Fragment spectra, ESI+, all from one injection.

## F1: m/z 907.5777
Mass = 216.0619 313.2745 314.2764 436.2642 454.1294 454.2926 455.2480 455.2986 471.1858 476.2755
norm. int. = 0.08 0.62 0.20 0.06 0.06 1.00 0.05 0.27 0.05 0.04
Composition C42H89N2O14P2+; not identified further. Likely class: Glycerophospholipids. Eluted at 432 s.
Annotated peaks: 313.2745: C19H37O3+; 216.0619: C5H15NO6P+

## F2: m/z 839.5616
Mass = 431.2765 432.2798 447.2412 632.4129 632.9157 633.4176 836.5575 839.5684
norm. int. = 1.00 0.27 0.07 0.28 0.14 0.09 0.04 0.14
Composition C48H80NaO10+; not identified further. Eluted at 294 s.
Annotated peaks: 839.5684: precursor; 447.2412: C25H35O7+

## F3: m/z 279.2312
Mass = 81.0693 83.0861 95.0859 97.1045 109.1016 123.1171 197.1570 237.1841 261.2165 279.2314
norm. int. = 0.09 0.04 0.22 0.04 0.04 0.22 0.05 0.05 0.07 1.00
Composition C18H31O2+; not identified further. Eluted at 535 s.
Annotated peaks: 279.2314: precursor; 237.1841: C15H25O2+ loss of C3H6; 123.1171: C9H15+; 109.1016: C8H13+; 95.0859: C7H11+; 83.0861: C6H11+; 81.0693: C6H9+

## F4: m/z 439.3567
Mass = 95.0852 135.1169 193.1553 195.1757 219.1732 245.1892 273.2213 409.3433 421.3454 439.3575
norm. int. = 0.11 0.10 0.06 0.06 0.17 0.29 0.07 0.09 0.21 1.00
Composition C30H47O2+; not identified further. Eluted at 513 s.
Annotated peaks: 439.3575: precursor; 421.3454: C30H45O+ loss of H2O; 273.2213: C19H29O+; 245.1892: C17H25O+; 219.1732: C15H23O+; 195.1757: C13H23O+; 135.1169: C10H15+; 95.0852: C7H11+

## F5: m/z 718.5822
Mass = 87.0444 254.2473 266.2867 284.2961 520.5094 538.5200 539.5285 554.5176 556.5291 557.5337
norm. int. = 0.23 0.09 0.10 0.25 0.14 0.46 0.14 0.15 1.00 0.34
Lipid HexCer 34:0;O3 (C40H79NO9, [M+H]+); chains and positions are not fixed. Eluted at 712 s.
Annotated peaks: 556.5291: C34H70NO4+; 554.5176: C34H68NO4+; 538.5200: C34H68NO3+; 520.5094: C34H66NO2+; 284.2961: C18H38NO+; 266.2867: C18H36N+; 254.2473: C16H32NO+; 87.0444: C4H7O2+

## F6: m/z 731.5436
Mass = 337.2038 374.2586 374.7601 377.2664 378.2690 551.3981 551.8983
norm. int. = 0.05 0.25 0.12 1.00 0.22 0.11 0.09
Composition C42H76NaO8+; not identified further. Eluted at 532 s.
Annotated peaks: 551.3981: C32H55O7+; 337.2038: C19H29O5+

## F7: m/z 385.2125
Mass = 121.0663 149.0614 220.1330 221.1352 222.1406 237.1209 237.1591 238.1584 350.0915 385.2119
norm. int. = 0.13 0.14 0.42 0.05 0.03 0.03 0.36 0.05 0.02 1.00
Composition C22H29N2O4+; not identified further. Eluted at 188 s.
Annotated peaks: 385.2119: precursor; 238.1584: C17H20N+; 237.1591: C13H21N2O2+; 220.1330: C13H18NO2+; 121.0663: C8H9O+

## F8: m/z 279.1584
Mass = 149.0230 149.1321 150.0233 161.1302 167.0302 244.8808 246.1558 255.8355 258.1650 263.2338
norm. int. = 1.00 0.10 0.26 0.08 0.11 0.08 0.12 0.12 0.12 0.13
Likely formula C16H22O4 ([M+H]+, ion C16H23O4+). Likely class: Benzene and substituted derivatives. Eluted at 464 s.
Annotated peaks: 149.1321: C11H17+; 149.0230: C8H5O3+

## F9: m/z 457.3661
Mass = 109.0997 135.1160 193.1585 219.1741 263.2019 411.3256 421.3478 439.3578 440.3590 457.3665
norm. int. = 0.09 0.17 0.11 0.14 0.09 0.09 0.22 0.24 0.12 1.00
Likely formula C30H48O3 ([M+H]+, ion C30H49O3+). Eluted at 416 s.
Annotated peaks: 457.3665: precursor; 439.3578: C30H47O2+ loss of H2O; 421.3478: C30H45O+ loss of 2 H2O; 411.3256: C28H43O2+ loss of C2H6O; 263.2019: C17H27O2+; 219.1741: C15H23O+; 193.1585: C13H21O+; 135.1160: C10H15+

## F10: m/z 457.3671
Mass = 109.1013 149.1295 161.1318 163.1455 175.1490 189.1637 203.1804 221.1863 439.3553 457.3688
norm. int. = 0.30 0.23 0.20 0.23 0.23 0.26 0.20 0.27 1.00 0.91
Composition C30H49O3+; not identified further. Eluted at 348 s.
Annotated peaks: 457.3688: precursor; 439.3553: C30H47O2+ loss of H2O; 203.1804: C15H23+; 189.1637: C14H21+; 175.1490: C13H19+; 161.1318: C12H17+; 109.1013: C8H13+

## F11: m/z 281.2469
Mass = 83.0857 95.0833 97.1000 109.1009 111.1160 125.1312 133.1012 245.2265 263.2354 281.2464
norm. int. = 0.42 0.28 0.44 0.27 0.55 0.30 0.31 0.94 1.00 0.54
Composition C18H33O2+; not identified further. Eluted at 573 s.
Annotated peaks: 281.2464: precursor; 263.2354: C18H31O+ loss of H2O; 245.2265: C18H29+ loss of 2 H2O; 133.1012: C10H13+; 111.1160: C8H15+; 109.1009: C8H13+; 83.0857: C6H11+

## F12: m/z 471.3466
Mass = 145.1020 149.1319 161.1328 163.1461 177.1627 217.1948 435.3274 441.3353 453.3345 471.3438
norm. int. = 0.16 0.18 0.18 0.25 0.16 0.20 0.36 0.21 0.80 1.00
Composition C30H47O4+; not identified further. Eluted at 349 s.
Annotated peaks: 471.3438: precursor; 453.3345: C30H45O3+ loss of H2O; 441.3353: C29H45O3+ loss of CH2O; 435.3274: C30H43O2+ loss of 2 H2O; 217.1948: C16H25+; 161.1328: C12H17+; 149.1319: C11H17+; 145.1020: C11H13+

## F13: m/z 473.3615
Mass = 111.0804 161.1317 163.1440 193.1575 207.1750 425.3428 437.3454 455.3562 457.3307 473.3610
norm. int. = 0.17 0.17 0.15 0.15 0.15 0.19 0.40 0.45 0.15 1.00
Composition C30H49O4+; not identified further. Eluted at 327 s.
Annotated peaks: 473.3610: precursor; 457.3307: C29H45O4+ loss of CH4; 455.3562: C30H47O3+ loss of H2O; 437.3454: C30H45O2+ loss of 2 H2O; 425.3428: C29H45O2+ loss of CH4O2; 207.1750: C14H23O+; 193.1575: C13H21O+; 161.1317: C12H17+; 111.0804: C7H11O+
Ranked candidates for C30H48O4 [M+H]+: 0.07 CC1(C)CCC23COC4(C=CC5C6(C)CCC(O)C(C)(CO)C6CCC5(C)C4(C)CC2O)C3C1; 0.04 CC1(C)CCC2(CO)CCC3(C)C(=CC(=O)C4C5(C)CCC(O)C(C)(CO)C5CCC43C)C2C1; 0.89 something else

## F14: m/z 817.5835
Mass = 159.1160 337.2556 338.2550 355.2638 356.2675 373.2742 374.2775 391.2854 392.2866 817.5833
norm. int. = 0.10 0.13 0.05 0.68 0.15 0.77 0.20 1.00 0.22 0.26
Composition C48H81O10+; not identified further. Eluted at 293 s.
Annotated peaks: 817.5833: precursor; 391.2854: C24H39O4+; 373.2742: C24H37O3+; 355.2638: C24H35O2+; 337.2556: C24H33O+; 159.1160: C12H15+

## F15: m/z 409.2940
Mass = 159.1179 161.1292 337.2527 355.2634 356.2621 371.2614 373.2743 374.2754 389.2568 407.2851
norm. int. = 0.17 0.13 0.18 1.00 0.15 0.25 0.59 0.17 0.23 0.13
Composition C24H41O5+; not identified further. Eluted at 308 s.
Annotated peaks: 373.2743: C24H37O3+ loss of 2 H2O; 355.2634: C24H35O2+ loss of 3 H2O; 337.2527: C24H33O+ loss of H8O4; 159.1179: C12H15+
Ranked candidates for C24H40O5 [M+H]+: 0.10 cholic acid, CC(CCC(=O)O)C1CCC2C3C(O)CC4CC(O)CCC4(C)C3CC(O)C12C; 0.07 Muricholic acid, CC(CCC(=O)O)C1CCC2C3C(O)C(O)C4CC(O)CCC4(C)C3CCC12C; 0.83 something else

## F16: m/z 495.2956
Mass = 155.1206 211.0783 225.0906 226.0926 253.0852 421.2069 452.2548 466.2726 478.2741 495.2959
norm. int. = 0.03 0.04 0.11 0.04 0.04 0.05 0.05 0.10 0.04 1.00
Likely formula C28H38N4O4 ([M+H]+, ion C28H39N4O4+). Eluted at 115 s.
Annotated peaks: 495.2959: precursor; 478.2741: C28H36N3O4+ loss of NH3; 466.2726: C27H36N3O4+ loss of CH3N; 452.2548: C26H34N3O4+ loss of C2H5N; 225.0906: C15H13O2+
Ranked candidates for C28H38N4O4 [M+H]+: 0.08 O=C1CC2NCCCNCCCCN(CCCN1)C(=O)CCc1ccc(O)c(c1)Oc1ccc2cc1 (in silico); 0.03 O=C1CC2NCCCNCCCCN(CCCN1)C(=O)C(Cc1ccc(O)cc1)c1cc2ccc1O (in silico); 0.89 something else

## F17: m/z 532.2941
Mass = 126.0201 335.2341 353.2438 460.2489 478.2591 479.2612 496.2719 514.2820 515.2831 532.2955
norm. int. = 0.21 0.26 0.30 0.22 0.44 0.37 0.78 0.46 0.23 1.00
Likely formula C26H45NO8S ([M+H]+, ion C26H46NO8S+). Likely class: Steroids and steroid derivatives. Eluted at 185 s.
Annotated peaks: 532.2955: precursor; 514.2820: C26H44NO7S+ loss of H2O; 496.2719: C26H42NO6S+ loss of 2 H2O

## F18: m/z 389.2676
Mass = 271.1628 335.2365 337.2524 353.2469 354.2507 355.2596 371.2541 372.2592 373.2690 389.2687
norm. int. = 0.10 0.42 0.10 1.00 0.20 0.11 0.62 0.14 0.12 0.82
Composition C24H37O4+; not identified further. Possibly formed in the source. Eluted at 290 s.
Annotated peaks: 389.2687: precursor; 353.2469: C24H33O2+ loss of 2 H2O; 335.2365: C24H31O+ loss of 3 H2O

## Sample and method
Organism: Mus musculus
Mass spectrometer: maXis
Sample metadata: material: feces
Study: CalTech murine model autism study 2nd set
